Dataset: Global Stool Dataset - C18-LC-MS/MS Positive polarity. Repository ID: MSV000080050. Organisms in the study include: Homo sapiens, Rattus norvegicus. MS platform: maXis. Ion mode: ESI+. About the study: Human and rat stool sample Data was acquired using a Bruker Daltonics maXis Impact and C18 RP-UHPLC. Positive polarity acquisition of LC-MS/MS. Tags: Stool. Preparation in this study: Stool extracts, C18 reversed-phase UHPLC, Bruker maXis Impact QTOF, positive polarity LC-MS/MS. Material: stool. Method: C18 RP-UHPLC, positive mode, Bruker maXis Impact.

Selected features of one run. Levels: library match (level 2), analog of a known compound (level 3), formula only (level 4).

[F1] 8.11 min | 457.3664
  (175.147 100) = C13H19+
  (189.162 87) = C14H21+
  (215.179 86) = C16H23+
  (145.102 80) = C11H13+
  (147.116 80) = C11H15+
  (121.101 73) = C9H13+
  (161.131 71) = C12H17+
  (173.130 66) = C13H17+
  (159.116 64) = C12H15+
  (233.188 62) = C16H25O+
  (135.116 56) = C10H15+
  (119.086 56) = C9H11+
  (201.162 55) = C15H21+
  (177.161 55)
  (109.101 52) = C8H13+
  (207.173 52) = C14H23O+
  (133.101 51) = C10H13+
  (205.157 50) = C14H21O+
Ion C30H49O3+, likely [M+H]+ of C30H48O3; structure open. Class: Prenol lipids. Estimated probability 0.74.

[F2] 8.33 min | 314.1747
  (131.049 100) = C9H7O+
  (103.054 34) = C8H7+
  (138.091 31) = C8H12NO+
  (161.059 31) = C10H9O2+
  (132.053 13)
  (135.044 9) = C8H7O2+
  (314.175 9) = precursor
  (162.063 7)
  (153.115 4)
The ion is C19H24NO3+. Class: Benzodioxoles. Estimated probability 1.00.

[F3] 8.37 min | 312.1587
  (169.064 100) = C12H9O+
  (141.070 71) = C11H9+
  (227.070 36) = C14H11O3+ loss of C5H11N
  (131.049 34) = C9H7O+
  (197.059 29) = C13H9O2+
  (199.075 22) = C13H11O2+
  (161.059 20) = C10H9O2+
  (103.054 17) = C8H7+
  (170.067 11)
  (228.073 11)
  (138.091 9) = C8H12NO+
  (142.073 8)
  (112.076 6) = C6H10NO+
  (135.044 5) = C8H7O2+
  (115.055 4) = C9H7+
  (164.107 4) = C10H14NO+
The ion is C19H22NO3+. Class: Benzodioxoles. Estimated probability 1.00.

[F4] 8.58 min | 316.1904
  (135.044 100) = C8H7O2+
  (112.075 11) = C6H10NO+
  (136.047 10)
  (194.153 8) = C12H20NO+
  (168.137 7)
  (213.090 5)
  (187.074 5) = C12H11O2+
  (316.191 5) = precursor
Tentative: piperettine (C19H25NO3, [M+H]+), c1cc2c(cc1C=CCCCCC(=O)N1CCCCC1)OCO2, or a close isomer.

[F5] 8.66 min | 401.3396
  (383.328 100) = C27H43O+ loss of H2O
  (227.175 37)
  (143.089 36)
  (384.335 32)
  (157.097 31)
  (213.166 31)
  (145.100 27) = C11H13+
  (215.179 26) = C16H23+
  (163.150 26)
  (173.134 25) = C13H17+
  (254.201 22)
  (149.134 22)
  (171.116 21) = C13H15+
  (131.086 20) = C10H11+
  (201.162 20) = C15H21+
  (135.116 20) = C10H15+
  (239.178 20)
  (161.132 20) = C12H17+
The ion is C27H45O2+. Class: Steroids and steroid derivatives. Estimated probability 1.00.
Possible structures (probability): alfacalcidol, C=C1C(=CC=C2CCCC3(C)C2CCC3C(C)CCCC(C)C)CC(O)CC1O as [M+H]+ (0.14); cholest-5-ene-3beta,7alpha,26-triol, CC(CO)CCCC(C)C1CCC2C3C(O)C=C4CC(O)CCC4(C)C3CCC12C as [M+H-H2O]+ (0.08); 7-Oxocholesterol, CC(C)CCCC(C)C1CCC2C3C(=O)C=C4CC(O)CCC4(C)C3CCC12C as [M+H]+ (0.04); none of these (0.74)

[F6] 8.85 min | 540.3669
  (166.085 100) = C9H12NO2+
  (504.344 66) = C33H46NO3+ loss of 2 H2O
  (339.267 60) = C24H35O+
  (120.082 41) = C8H10N+
  (321.254 38) = C24H33+
  (505.349 23)
  (229.193 23) = C17H25+
  (215.178 23) = C16H23+
  (248.127 20) = C14H18NO3+
  (211.147 20) = C16H19+
  (239.177 18) = C18H23+
  (225.161 18) = C17H21+
  (135.118 17) = C10H15+
  (229.159 15) = C16H21O+
  (151.115 15)
  (322.261 15) = C16H36NO5+
  (171.116 14)
  (230.161 14)
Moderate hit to Phe-DCA, CC(CCC(=O)NC(Cc1ccccc1)C(=O)O)C1CCC2C3CCC4CC(O)CCC4(C)C3CC(O)C12C; C33H49NO5 as [M+H]+. The formula is firmer than the structure. Could also be Phenylalanine conjugated chenodeoxycholic acid (CC(CCC(=O)NC(Cc1ccccc1)C(=O)O)C1CCC2C3C(O)CC4CC(O)CCC4(C)C3CCC12C).

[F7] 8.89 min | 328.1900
  (131.049 100) = C9H7O+
  (161.059 46) = C10H9O2+
  (103.054 35) = C8H7+
  (132.052 14)
  (152.106 13) = C9H14NO+
  (328.193 10) = precursor
  (167.131 8)
  (135.044 7) = C8H7O2+
  (136.047 7)
  (162.060 7)
  (188.081 5)
  (149.058 5) = C9H9O2+
  (200.087 4)
  (187.073 4) = C12H11O2+
The ion is C20H26NO3+. Class: Benzodioxoles. Estimated probability 1.00.

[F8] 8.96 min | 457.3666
  (149.133 100) = C11H17+
  (135.117 94) = C10H15+
  (133.101 88) = C10H13+
  (175.148 85) = C13H19+
  (201.163 81) = C15H21+
  (121.101 80) = C9H13+
  (119.085 79) = C9H11+
  (173.132 79) = C13H17+
  (219.174 78) = C15H23O+
  (159.116 77) = C12H15+
  (163.147 75) = C12H19+
  (109.100 73) = C8H13+
  (245.190 73) = C17H25O+
  (189.163 72) = C14H21+
  (203.179 71) = C15H23+
  (161.132 68) = C12H17+
  (107.085 67) = C8H11+
  (147.116 67) = C11H15+
Level 3: related to the [M+H]+ ion of Soyaspongenol C, CC1(C)C=CC2(C)CCC3(C)C(=CCC4C5(C)CCC(O)C(C)(CO)C5CCC43C)C2C1, with +O (+15.9949 Da). 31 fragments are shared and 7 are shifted. Likely C30H48O3, observed as [M+H]+. Suggests an extra oxygen (hydroxylated or oxidized form). The formula is firmer than the structure.

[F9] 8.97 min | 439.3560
  (439.353 100) = precursor
  (159.116 52) = C12H15+
  (189.164 51) = C14H21+
  (187.149 50) = C14H19+
  (421.341 49) = C30H45O+ loss of H2O
  (215.176 47)
  (121.099 41) = C9H13+
  (161.135 39)
  (177.162 37) = C13H21+
  (123.116 36) = C9H15+
  (151.109 35)
  (133.099 34) = C10H13+
  (145.102 32) = C11H13+
  (185.131 31) = C14H17+
  (217.192 31)
  (135.119 30)
  (201.164 30) = C15H21+
  (175.149 30) = C13H19+
The ion is C30H47O2+. Estimated probability 0.99.

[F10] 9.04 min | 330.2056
  (135.044 100) = C8H7O2+
  (103.053 15) = C8H7+
  (131.049 13) = C9H7O+
  (330.205 12) = precursor
  (98.061 10) = C5H8NO+
  (136.047 8)
  (208.169 6) = C13H22NO+
  (149.059 4) = C9H9O2+
The ion is C20H28NO3+. Class: Benzodioxoles. Estimated probability 1.00.

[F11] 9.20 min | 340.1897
  (131.048 100) = C9H7O+
  (112.075 51) = C6H10NO+
  (179.130 39)
  (161.059 37) = C10H9O2+
  (138.089 32) = C8H12NO+
  (103.053 26) = C8H7+
  (164.107 23) = C10H14NO+
  (340.189 20) = precursor
  (178.125 13)
  (132.051 11)
  (121.102 10) = C9H13+
  (150.089 10) = C9H12NO+
  (187.073 10) = C12H11O2+
  (135.045 9) = C8H7O2+
  (180.129 9)
  (139.095 8)
  (113.079 8)
  (175.037 7) = C10H7O3+
The ion is C21H26NO3+. Estimated probability 1.00.

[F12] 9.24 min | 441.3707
  (133.100 100) = C10H13+
  (161.134 98)
  (201.162 89) = C15H21+
  (203.178 82) = C15H23+
  (109.101 82) = C8H13+
  (215.180 80) = C16H23+
  (177.162 74) = C13H21+
  (163.148 74) = C12H19+
  (229.192 71) = C17H25+
  (189.162 68) = C14H21+
  (147.117 67) = C11H15+
  (159.118 67) = C12H15+
  (175.148 59) = C13H19+
  (121.099 58) = C9H13+
  (95.085 57) = C7H11+
  (105.069 55) = C8H9+
  (187.146 55) = C14H19+
  (119.085 52) = C9H11+
The ion is C30H49O2+. Class: Prenol lipids. Estimated probability 1.00.

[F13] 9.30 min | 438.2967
  (266.283 100) = C18H36N+
  (284.295 25) = C18H38NO+
  (267.288 21)
  (155.012 10)
  (420.285 7) = C21H43NO5P+ loss of H2O
  (438.296 6) = precursor
  (364.259 6) = C18H39NO4P+ loss of C3H6O2
  (140.069 5) = C7H10NO2+
  (159.114 5)
  (175.144 5)
  (147.116 5) = C11H15+
  (291.147 4)
  (173.134 4)
  (268.287 4)
Ion C21H45NO6P+, likely [M+H]+ of C21H44NO6P; structure open. Class: Glycerophospholipids. Estimated probability 0.93.

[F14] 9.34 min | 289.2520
  (149.131 100) = C11H17+
  (119.085 61) = C9H11+
  (107.084 54) = C8H11+
  (121.101 52) = C9H13+
  (271.242 49) = C20H31+ loss of H2O
  (201.163 45) = C15H21+ loss of C5H12O
  (175.148 44) = C13H19+
  (147.118 42) = C11H15+
  (135.116 41) = C10H15+
  (159.115 41) = C12H15+
  (133.101 39) = C10H13+
  (289.250 39) = precursor
  (93.070 38) = C7H9+
  (163.146 37) = C12H19+
  (105.069 37) = C8H9+
  (161.132 37) = C12H17+
  (123.117 34) = C9H15+
  (215.178 28) = C16H23+ loss of C4H10O
The ion is C20H33O+. Estimated probability 1.00.

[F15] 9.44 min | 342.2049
  (135.043 100) = C8H7O2+
  (131.048 41) = C9H7O+
  (342.204 40) = precursor
  (112.075 31) = C6H10NO+
  (161.060 23) = C10H9O2+
  (229.121 21) = C15H17O2+
  (103.054 19) = C8H7+
  (179.131 17)
  (187.074 14) = C12H11O2+
  (164.104 12)
  (340.189 12)
  (98.098 12)
  (132.051 11)
  (104.057 11)
  (138.091 10) = C8H12NO+
  (199.112 9) = C14H15O+
  (145.065 9) = C10H9O+
  (178.121 9)
[M+H]+ of C21H27NO3. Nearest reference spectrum Pipernonaline, O=C(C=CCCCCC=Cc1ccc2c(c1)OCO2)N1CCCCC1; the fit is partial, so an isomer is as likely.

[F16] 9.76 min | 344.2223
  (135.044 100) = C8H7O2+
  (344.222 21) = precursor
  (112.076 10) = C6H10NO+ from *C(=O)N1CCCCC1
  (136.047 8)
  (222.185 6) = C14H24NO+ from *C=CCCCCCCC(=O)N1CCCCC1
Putatively Piperolein B (C21H29NO3, [M+H]+): O=C(CCCCCCC=Cc1ccc2c(c1)OCO2)N1CCCCC1

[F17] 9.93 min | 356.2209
  (135.044 100) = C8H7O2+
  (135.117 22) = C10H15+
  (149.132 16) = C11H17+
  (131.049 16) = C9H7O+
  (133.101 13) = C10H13+
  (109.102 13) = C8H13+
  (107.086 11) = C8H11+
  (121.100 11) = C9H13+
  (147.117 9) = C11H15+
  (136.048 8)
  (103.054 8) = C8H7+
  (175.075 8) = C11H11O2+
  (157.066 7) = C11H9O+
  (95.086 7) = C7H11+
  (119.084 6) = C9H11+
  (356.219 6) = precursor
  (161.132 6) = C12H17+
  (161.060 6) = C10H9O2+
The ion is C22H30NO3+. Class: Benzodioxoles. Estimated probability 1.00.

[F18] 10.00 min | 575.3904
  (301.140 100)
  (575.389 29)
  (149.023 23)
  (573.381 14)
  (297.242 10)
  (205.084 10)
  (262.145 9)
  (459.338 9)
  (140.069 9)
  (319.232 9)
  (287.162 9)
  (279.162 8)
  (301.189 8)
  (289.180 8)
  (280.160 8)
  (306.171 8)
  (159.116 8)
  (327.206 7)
Not annotated.

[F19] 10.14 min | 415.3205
  (271.204 100) = C19H27O+
  (161.132 59) = C12H17+
  (147.117 45) = C11H15+
  (107.082 45)
  (357.276 42) = C24H37O2+ loss of C3H6O
  (253.197 36) = C19H25+
  (105.068 33) = C8H9+
  (119.086 30) = C9H11+
  (175.145 28)
  (121.100 27) = C9H13+
  (213.161 25) = C16H21+
  (135.118 25) = C10H15+
  (339.266 23) = C24H35O+ loss of C3H8O2
  (272.210 23)
  (215.186 22)
  (201.044 22)
  (157.098 21)
  (181.120 20) = C11H17O2+
The ion is C27H43O3+. Estimated probability 0.96.

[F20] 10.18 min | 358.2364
  (135.044 100) = C8H7O2+
  (131.048 14) = C9H7O+
  (136.046 12)
  (161.060 12) = C10H9O2+
  (358.242 8)
  (285.147 7) = C18H21O3+ loss of C4H11N
  (173.057 6)
  (143.049 6) = C10H7O+
  (185.095 5) = C13H13O+
  (159.045 5) = C10H7O2+
  (183.091 5)
  (135.115 4) = C10H15+
  (146.071 4)
  (236.200 4) = C15H26NO+
  (157.062 4)
  (187.075 4) = C12H11O2+
The ion is C22H32NO3+. Class: Benzodioxoles. Estimated probability 0.96.

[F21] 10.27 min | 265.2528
  (135.115 100) = C10H15+
  (247.242 90) = C18H31+ loss of H2O
  (95.086 88) = C7H11+
  (121.103 73)
  (149.133 73) = C11H17+
  (107.084 62) = C8H11+
  (109.102 54) = C8H13+
  (163.145 50)
  (97.066 48) = C6H9O+
  (91.056 37)
  (209.189 34) = C14H25O+ loss of C4H8
  (248.242 30)
  (93.070 29) = C7H9+
  (111.080 29) = C7H11O+
  (177.161 26)
  (167.144 25) = C11H19O+ loss of C7H14
  (139.113 24)
  (111.115 24)
The ion is C18H33O+. Estimated probability 1.00.

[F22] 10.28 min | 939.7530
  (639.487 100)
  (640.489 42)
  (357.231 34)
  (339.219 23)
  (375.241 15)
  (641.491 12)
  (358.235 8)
Unassigned.

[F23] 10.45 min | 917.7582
  (441.371 100) = C30H49O2+
  (423.362 75) = C30H47O+
  (442.375 38)
  (424.365 23)
  (203.180 20) = C15H23+
  (247.205 18) = C17H27O+
  (177.164 16) = C13H21+
  (215.179 16) = C16H23+
  (233.191 15) = C16H25O+
  (221.188 14) = C15H25O+
  (189.164 14) = C14H21+
  (207.173 13) = C14H23O+
  (217.195 13) = C16H25+
  (193.160 13) = C13H21O+
  (219.174 12) = C15H23O+
  (135.115 11) = C10H15+
  (149.131 11) = C11H17+
  (405.348 11) = C30H45+
The ion is C60H101O6+. Estimated probability 0.97.

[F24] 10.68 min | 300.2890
  (282.277 100) = C18H36NO+ loss of H2O
  (283.263 67) = C18H35O2+ loss of NH3
  (141.125 43) = C9H17O+
  (123.118 42) = C9H15+
  (109.101 27) = C8H13+
  (147.114 24)
  (95.085 24) = C7H11+
  (135.119 21)
  (245.222 19)
  (284.267 19)
  (121.102 18) = C9H13+
  (133.103 17)
  (159.114 17)
  (253.251 17) = C17H33O+ loss of CH5NO
  (149.130 17) = C11H17+
  (187.109 16)
  (91.053 15) = C7H7+
  (151.110 15) = C10H15O+
The ion is C18H38NO2+. Estimated probability 0.93.

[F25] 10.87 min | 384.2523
  (135.043 100) = C8H7O2+
  (131.050 20) = C9H7O+
  (187.076 17) = C12H11O2+
  (136.047 13)
  (384.248 12) = precursor
  (283.165 10) = C19H23O2+
  (173.058 9) = C11H9O2+
  (149.059 9) = C9H9O2+
  (161.059 9) = C10H9O2+
  (382.237 8)
  (175.074 8) = C11H11O2+
  (157.062 7)
  (181.066 7)
  (117.072 6)
  (129.068 6) = C10H9+
  (177.088 6)
  (133.064 5) = C9H9O+
  (163.076 5) = C10H11O2+
[M+H]+ of C24H33NO3. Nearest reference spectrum guineensine, C(CCC=CC=CC(=O)NCC(C)C)CCCC=Cc1ccc2c(c1)OCO2; the fit is partial, so an isomer is as likely. Branching and double-bond position are not determined by this spectrum. Belongs to Benzodioxoles.

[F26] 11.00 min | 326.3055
  (308.295 100) = C20H38NO+ loss of H2O
  (309.282 68)
  (135.116 55) = C10H15+
  (121.101 31) = C9H13+
  (109.102 29) = C8H13+
  (326.304 25) = precursor
  (93.067 22)
  (149.132 20) = C11H17+
  (163.145 20)
  (310.277 19)
  (97.102 16) = C7H13+
  (191.183 14)
  (107.084 13) = C8H11+
  (136.120 13)
  (95.083 13)
  (123.116 13) = C9H15+
  (91.056 12)
  (265.250 11) = C18H33O+ loss of C2H7NO
The ion is C20H40NO2+. Estimated probability 1.00.

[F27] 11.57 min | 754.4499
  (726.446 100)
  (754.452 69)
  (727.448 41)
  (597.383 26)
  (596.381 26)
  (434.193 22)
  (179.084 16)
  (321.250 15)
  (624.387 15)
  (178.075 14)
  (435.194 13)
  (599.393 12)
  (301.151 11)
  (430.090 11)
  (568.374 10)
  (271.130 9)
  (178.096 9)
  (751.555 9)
Unknown.

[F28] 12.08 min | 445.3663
  (165.090 100) = C10H13O2+
  (177.092 17) = C11H13O2+
  (205.122 16) = C13H17O2+
  (149.095 15) = C10H13O+
  (191.107 13) = C12H15O2+
  (166.094 12)
  (219.136 11) = C14H19O2+
  (427.354 10) = C29H47O2+ loss of H2O
  (163.110 10) = C11H15O+
  (206.129 9)
  (231.136 8) = C15H19O2+
  (203.109 8)
  (135.080 8) = C9H11O+
  (189.131 7)
  (201.122 7)
  (199.148 7) = C15H19+
  (187.112 7) = C13H15O+
  (151.074 6) = C9H11O2+
The ion is C29H49O3+. Estimated probability 1.00.

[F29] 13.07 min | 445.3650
  (165.090 100) = C10H13O2+
  (205.121 27) = C13H17O2+
  (203.105 22) = C13H15O2+
  (177.091 13) = C11H13O2+
  (427.352 13) = C29H47O2+ loss of H2O
  (191.106 13) = C12H15O2+
  (428.363 13)
  (163.113 12)
  (149.094 12) = C10H13O+
  (201.129 10)
  (111.118 10) = C8H15+
  (166.095 9)
  (231.136 9) = C15H19O2+
  (206.125 9)
  (189.126 9) = C13H17O+
  (171.120 8)
  (137.095 8) = C9H13O+
  (189.090 7) = C12H13O2+
The ion is C29H49O3+. Class: Prenol lipids. Estimated probability 1.00.
Possible structures for C29H48O3 [M+H]+ (probability): Cc1c(C)c2c(c(C)c1O)CC(=O)C(C)(CCCC(C)CCCC(C)CCCC(C)C)O2 (0.07); Cc1c(C)c2c(c(C)c1O)CCC(C)(CCCC(C)CCCC(C)CCCC(C)C=O)O2 (in silico) (0.05); none of these (0.88)
